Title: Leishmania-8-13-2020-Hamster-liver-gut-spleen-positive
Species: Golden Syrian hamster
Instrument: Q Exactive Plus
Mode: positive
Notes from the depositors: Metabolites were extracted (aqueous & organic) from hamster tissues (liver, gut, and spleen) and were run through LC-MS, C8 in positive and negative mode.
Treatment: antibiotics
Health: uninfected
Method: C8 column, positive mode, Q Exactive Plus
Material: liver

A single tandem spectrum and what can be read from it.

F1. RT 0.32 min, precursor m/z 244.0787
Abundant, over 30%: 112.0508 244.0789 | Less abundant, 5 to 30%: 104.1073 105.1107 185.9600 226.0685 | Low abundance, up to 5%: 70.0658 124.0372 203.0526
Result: Ion C8H15NNaO6+, likely [M+Na]+ of C8H15NO6; structure open. Likely class: Organooxygen compounds. Confidence 0.90.
Fragment ions: 244.0789 = precursor; 226.0685 = C8H13NNaO5+ (loss of H2O); 104.1073 = C5H14NO+ (loss of C3HNaO5)
